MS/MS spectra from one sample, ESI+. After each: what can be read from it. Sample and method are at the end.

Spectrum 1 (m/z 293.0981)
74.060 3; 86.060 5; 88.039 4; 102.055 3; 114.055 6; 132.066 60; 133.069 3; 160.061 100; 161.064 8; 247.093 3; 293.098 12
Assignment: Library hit: EDTA; C10H16N2O8; [M+H]+; O=C(O)CN(CCN(CC(=O)O)CC(=O)O)CC(=O)O. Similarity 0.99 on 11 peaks. Retention 2.6 min.
Assigned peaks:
293.098: precursor
247.093: C9H15N2O6+ loss of CH2O2
160.061: C6H10NO4+ loss of C4H7NO4
132.066: C5H10NO3+ loss of C5H7NO5
114.055: C5H8NO2+ loss of C5H9NO6
102.055: C4H8NO2+ loss of C6H9NO6
88.039: C3H6NO2+
86.060: C4H8NO+
74.060: C3H8NO+

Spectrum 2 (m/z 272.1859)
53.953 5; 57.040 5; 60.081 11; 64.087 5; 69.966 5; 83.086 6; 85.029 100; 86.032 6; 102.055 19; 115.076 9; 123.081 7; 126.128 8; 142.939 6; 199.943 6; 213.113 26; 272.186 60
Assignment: CAR 7:1, C14H25NO4, [M+H]+; acylcarnitine by its class-specific fragments. The chain is known only by its carbons and double bonds. Retention 2.6 min.
Assigned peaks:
272.186: precursor
213.113: C11H17O4+ loss of C3H9N
126.128: C8H16N+ loss of C6H10O4
123.081: C8H11O+ loss of C6H15NO3
115.076: C6H11O2+ loss of C8H15NO2
102.055: C4H8NO2+ loss of C10H18O2
85.029: C4H5O2+ loss of C10H21NO2
83.086: C6H11+ loss of C8H15NO4
60.081: C3H10N+

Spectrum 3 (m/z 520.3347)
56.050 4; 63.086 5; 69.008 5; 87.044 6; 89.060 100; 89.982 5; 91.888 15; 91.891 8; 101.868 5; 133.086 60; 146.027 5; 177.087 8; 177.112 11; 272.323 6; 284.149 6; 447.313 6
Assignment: [M+NH4]+ of C22H46O12: undecaethylene glycol, OCCOCCOCCOCCOCCOCCOCCOCCOCCOCCOCCO. Likely class: Organooxygen compounds. Retention 2.6 min.
Assigned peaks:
284.149: C14H22NO5+
177.112: C8H17O4+
133.086: C6H13O3+
89.060: C4H9O2+
87.044: C4H7O2+
Chance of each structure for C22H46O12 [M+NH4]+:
undecaethylene glycol, OCCOCCOCCOCCOCCOCCOCCOCCOCCOCCOCCO 92%
not listed 8%

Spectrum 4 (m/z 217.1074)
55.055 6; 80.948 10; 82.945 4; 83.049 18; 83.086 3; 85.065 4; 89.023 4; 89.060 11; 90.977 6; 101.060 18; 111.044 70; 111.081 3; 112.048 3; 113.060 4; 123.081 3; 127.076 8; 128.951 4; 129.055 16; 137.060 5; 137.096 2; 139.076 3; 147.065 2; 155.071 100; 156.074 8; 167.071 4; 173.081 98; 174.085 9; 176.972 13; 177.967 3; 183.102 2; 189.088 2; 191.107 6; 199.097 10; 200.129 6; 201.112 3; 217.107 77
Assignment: Composition C10H17O5+; not identified further. Retention 2.6 min.
Assigned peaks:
217.107: precursor
199.097: C10H15O4+ loss of H2O
173.081: C8H13O4+ loss of C2H4O
167.071: C9H11O3+ loss of CH6O2
155.071: C8H11O3+ loss of C2H6O2
137.060: C8H9O2+ loss of C2H8O3
129.055: C6H9O3+ loss of C4H8O2
127.076: C7H11O2+ loss of C3H6O3
113.060: C6H9O2+ loss of C4H8O3
111.044: C6H7O2+ loss of C4H10O3
101.060: C5H9O2+ loss of C5H8O3
89.060: C4H9O2+ loss of C6H8O3
83.049: C5H7O+ loss of C5H10O4
55.055: C4H7+ loss of C6H10O5

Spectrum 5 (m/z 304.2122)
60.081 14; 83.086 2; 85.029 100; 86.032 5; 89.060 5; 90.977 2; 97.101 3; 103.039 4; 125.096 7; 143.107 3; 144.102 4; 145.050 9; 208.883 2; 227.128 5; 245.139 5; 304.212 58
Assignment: Level 3: CAR 8:0;O | C15H29NO5 | [M+H]+. Retention 2.7 min.
Assigned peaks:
304.212: precursor
245.139: C12H21O5+ loss of C3H9N
227.128: C12H19O4+ loss of C3H11NO
145.050: C6H9O4+ loss of C9H21NO
125.096: C8H13O+ loss of C7H17NO4
89.060: C4H9O2+
85.029: C4H5O2+
60.081: C3H10N+

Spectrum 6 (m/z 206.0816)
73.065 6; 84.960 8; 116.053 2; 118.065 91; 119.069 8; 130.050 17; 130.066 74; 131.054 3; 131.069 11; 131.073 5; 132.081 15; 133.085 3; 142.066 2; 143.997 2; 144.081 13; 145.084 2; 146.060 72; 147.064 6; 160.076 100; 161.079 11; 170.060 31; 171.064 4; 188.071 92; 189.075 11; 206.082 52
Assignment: [M+H]+ of Indolelactic acid (C11H11NO3); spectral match. O=C(O)C(O)Cc1c[nH]c2ccccc12. Compound class: Indoles and derivatives. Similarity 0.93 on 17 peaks. Retention 2.8 min.
Assigned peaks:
206.082: precursor
188.071: C11H10NO2+ loss of H2O
170.060: C11H8NO+ loss of 2 H2O
160.076: C10H10NO+ loss of CH2O2
146.060: C9H8NO+ loss of C2H4O2
144.081: C10H10N+ loss of CH2O3
142.066: C10H8N+ loss of CH2O2 + H2O
132.081: C9H10N+ loss of C2H2O3
130.066: C9H8N+ indolylmethyl (quinolinium)
118.065: C8H8N+ loss of C3H4O3

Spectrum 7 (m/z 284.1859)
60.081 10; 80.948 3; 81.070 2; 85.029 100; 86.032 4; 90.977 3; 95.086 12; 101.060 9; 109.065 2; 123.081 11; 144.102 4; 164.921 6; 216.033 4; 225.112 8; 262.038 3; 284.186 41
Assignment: CAR 8:2, C15H25NO4, [M+H]+; acylcarnitine by its class-specific fragments. Retention 2.8 min.
Assigned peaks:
284.186: precursor
225.112: C12H17O4+ loss of C3H9N
123.081: C8H11O+ loss of C7H15NO3
101.060: C5H9O2+ loss of C10H17NO2
95.086: C7H11+ loss of C8H15NO4
85.029: C4H5O2+ loss of C11H21NO2
60.081: C3H10N+

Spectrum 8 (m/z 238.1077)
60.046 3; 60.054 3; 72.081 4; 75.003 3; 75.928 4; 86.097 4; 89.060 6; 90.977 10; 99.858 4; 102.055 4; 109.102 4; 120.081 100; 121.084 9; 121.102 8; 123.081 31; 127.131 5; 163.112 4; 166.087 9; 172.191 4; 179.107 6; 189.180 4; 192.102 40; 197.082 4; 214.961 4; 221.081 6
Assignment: Composition C12H16NO4+; not identified further. Likely class: Carboxylic acids and derivatives. Retention 2.8 min.
Assigned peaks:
221.081: C12H13O4+ loss of NH3
192.102: C11H14NO2+ loss of CH2O2
179.107: C11H15O2+ loss of CHNO2
166.087: C9H12NO2+ loss of C3H4O2
163.112: C11H15O+ loss of CHNO3
123.081: C8H11O+ loss of C4H5NO3
121.102: C9H13+ loss of C3H3NO4
120.081: C8H10N+ loss of C4H6O4
89.060: C4H9O2+ loss of C8H7NO2
86.097: C5H12N+ loss of C7H4O4
72.081: C4H10N+ loss of C8H6O4

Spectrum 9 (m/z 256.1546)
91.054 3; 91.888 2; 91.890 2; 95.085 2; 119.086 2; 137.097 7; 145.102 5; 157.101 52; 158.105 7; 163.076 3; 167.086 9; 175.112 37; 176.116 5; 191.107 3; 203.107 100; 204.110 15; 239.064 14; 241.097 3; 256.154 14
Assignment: C13H22NO4+; most likely C13H18O4 as [M+NH4]+. No structure assigned. Retention 2.8 min.
Assigned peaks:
256.154: precursor
203.107: C13H15O2+ loss of 2 H2O + NH3
175.112: C12H15O+ loss of CH7NO3
167.086: C13H11+ loss of H11NO4
157.101: C12H13+ loss of CH9NO4
145.102: C11H13+ loss of C2H9NO4
137.097: C9H13O+ loss of C4H9NO3

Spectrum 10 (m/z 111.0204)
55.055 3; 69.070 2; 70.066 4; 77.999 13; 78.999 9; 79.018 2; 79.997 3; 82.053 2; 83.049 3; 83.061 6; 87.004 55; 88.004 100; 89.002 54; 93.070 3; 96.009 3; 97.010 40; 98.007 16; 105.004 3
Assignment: No annotation. Retention 2.8 min.

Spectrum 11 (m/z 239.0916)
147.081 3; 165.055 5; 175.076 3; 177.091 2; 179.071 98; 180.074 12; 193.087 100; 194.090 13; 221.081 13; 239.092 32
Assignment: Composition C12H15O5+; not identified further. Retention 2.8 min.
Assigned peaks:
239.092: precursor
221.081: C12H13O4+ loss of H2O
193.087: C11H13O3+ loss of CH2O2
179.071: C10H11O3+ loss of C2H4O2
165.055: C9H9O3+ loss of C3H6O2

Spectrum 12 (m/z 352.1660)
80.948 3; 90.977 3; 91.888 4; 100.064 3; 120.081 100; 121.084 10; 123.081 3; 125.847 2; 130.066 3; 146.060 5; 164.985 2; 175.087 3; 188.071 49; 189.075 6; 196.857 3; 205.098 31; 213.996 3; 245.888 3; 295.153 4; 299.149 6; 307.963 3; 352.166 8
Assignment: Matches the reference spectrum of H-phe-trp-oh. Formula C20H21N3O3, ion [M+H]+, structure NC(Cc1ccccc1)C(=O)NC(Cc1c[nH]c2ccccc12)C(=O)O. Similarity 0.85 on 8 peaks. Retention 2.9 min.
Assigned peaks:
352.166: precursor
205.098: C11H13N2O2+ loss of C9H9NO
188.071: C11H10NO2+ loss of C9H12N2O
175.087: C10H11N2O+ loss of C10H11NO2
146.060: C9H8NO+
130.066: C9H8N+ indolylmethyl (quinolinium)
120.081: C8H10N+ phenylalanine immonium

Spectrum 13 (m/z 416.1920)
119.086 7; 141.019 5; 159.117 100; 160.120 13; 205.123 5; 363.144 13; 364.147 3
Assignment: C19H30NO9+; most likely C19H26O9 as [M+NH4]+. No structure assigned. Retention 2.9 min.
Assigned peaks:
363.144: C19H23O7+ loss of 2 H2O + NH3
205.123: C13H17O2+
159.117: C12H15+
141.019: C6H5O4+
119.086: C9H11+

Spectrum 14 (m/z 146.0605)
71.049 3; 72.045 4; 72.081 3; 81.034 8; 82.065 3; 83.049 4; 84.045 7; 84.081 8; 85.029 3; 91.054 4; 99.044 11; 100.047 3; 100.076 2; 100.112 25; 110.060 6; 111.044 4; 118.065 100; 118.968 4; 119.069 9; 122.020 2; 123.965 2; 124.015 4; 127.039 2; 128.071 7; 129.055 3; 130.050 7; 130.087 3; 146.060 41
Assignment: Composition C9H8NO+; not identified further. Retention 2.9 min.
Assigned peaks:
146.060: precursor
118.065: C8H8N+ loss of CO
81.034: C5H5O+ loss of C4H3N

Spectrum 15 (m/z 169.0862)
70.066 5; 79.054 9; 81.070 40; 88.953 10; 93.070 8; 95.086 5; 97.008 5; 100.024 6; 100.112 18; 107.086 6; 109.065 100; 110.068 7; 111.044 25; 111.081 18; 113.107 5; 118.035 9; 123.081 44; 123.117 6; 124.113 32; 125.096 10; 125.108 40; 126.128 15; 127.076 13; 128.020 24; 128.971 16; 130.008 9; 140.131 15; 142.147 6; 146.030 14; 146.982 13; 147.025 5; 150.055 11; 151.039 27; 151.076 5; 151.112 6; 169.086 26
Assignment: C9H13O3+; most likely C9H12O3 as [M+H]+. No structure assigned. Retention 2.9 min.
Assigned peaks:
169.086: precursor
151.076: C9H11O2+ loss of H2O
127.076: C7H11O2+ loss of C2H2O
125.096: C8H13O+ loss of CO2
123.081: C8H11O+ loss of CH2O2
111.081: C7H11O+ loss of C2H2O2
111.044: C6H7O2+ loss of C3H6O
109.065: C7H9O+ loss of C2H4O2
107.086: C8H11+ loss of CH2O3
95.086: C7H11+ loss of C2H2O3
93.070: C7H9+ loss of C2H4O3
81.070: C6H9+ loss of C3H4O3
79.054: C6H7+ loss of C3H6O3
Chance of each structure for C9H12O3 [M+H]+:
3,5-dimethyl-5-(2-oxopropyl)furan-2-one, CC(=O)CC1(C)C=C(C)C(=O)O1 10%
3-methyl-2-(3-oxobutyl)-2H-furan-5-one, CC(=O)CCC1OC(=O)C=C1C 9%
CC(=O)CCC1=C(C)COC1=O (in silico) 6%
not listed 75%

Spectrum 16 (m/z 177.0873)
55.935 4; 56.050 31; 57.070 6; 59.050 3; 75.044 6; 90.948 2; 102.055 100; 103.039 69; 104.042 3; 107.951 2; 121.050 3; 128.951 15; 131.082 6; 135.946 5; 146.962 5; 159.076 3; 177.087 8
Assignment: C6H13N2O4+; most likely C6H12N2O4 as [M+H]+. No structure assigned. Retention 2.9 min.
Assigned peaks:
177.087: precursor
131.082: C5H11N2O2+ loss of CH2O2
103.039: C4H7O3+ loss of C2H6N2O
102.055: C4H8NO2+ loss of C2H5NO2
75.044: C3H7O2+ loss of C3H6N2O2
57.070: C4H9+ loss of C2H4N2O4
56.050: C3H6N+ loss of C3H7NO4
Chance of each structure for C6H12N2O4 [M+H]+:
Ethylenediaminediacetic acid, O=C(O)CNCCNCC(=O)O 49%
2-amino-4-(2-aminoacetyl)oxybutanoic acid, NCC(=O)OCCC(N)C(=O)O 6%
not listed 45%

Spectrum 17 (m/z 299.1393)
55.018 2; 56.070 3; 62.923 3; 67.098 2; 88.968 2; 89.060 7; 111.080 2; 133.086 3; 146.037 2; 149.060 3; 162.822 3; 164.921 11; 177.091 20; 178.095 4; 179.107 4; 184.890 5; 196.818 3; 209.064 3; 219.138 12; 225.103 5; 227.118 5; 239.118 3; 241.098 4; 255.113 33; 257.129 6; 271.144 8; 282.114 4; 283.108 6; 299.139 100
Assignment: C17H19N2O3+; most likely C17H18N2O3 as [M+H]+. No structure assigned. Retention 2.9 min.
Assigned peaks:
299.139: precursor
283.108: C16H15N2O3+ loss of CH4
271.144: C16H19N2O2+ loss of CO
257.129: C15H17N2O2+ loss of C2H2O
255.113: C15H15N2O2+ loss of C2H4O
241.098: C14H13N2O2+ loss of C3H6O
239.118: C15H15N2O+ loss of C2H4O2
227.118: C14H15N2O+ loss of C3H4O2
225.103: C14H13N2O+ loss of C3H6O2
179.107: C11H15O2+ loss of C6H4N2O
177.091: C11H13O2+ loss of C6H6N2O
149.060: C9H9O2+ loss of C8H10N2O
111.080: C7H11O+ loss of C10H8N2O2
55.018: C3H3O+
Chance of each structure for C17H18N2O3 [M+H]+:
COc1c2c(cc3c(C)cc(=O)n(C)c13)c(C)cc(=O)n2C 18%
COc1cc2c(cc1OC)C(=Cc1[nH]c(C)cc1C)C(=O)N2 6%
not listed 76%

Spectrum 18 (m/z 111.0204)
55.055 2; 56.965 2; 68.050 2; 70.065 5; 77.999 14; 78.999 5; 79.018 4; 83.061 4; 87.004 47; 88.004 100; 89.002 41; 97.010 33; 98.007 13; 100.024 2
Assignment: No annotation. Retention 3.0 min.

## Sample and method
Species: Homo sapiens
Acquired on: Q Exactive
Study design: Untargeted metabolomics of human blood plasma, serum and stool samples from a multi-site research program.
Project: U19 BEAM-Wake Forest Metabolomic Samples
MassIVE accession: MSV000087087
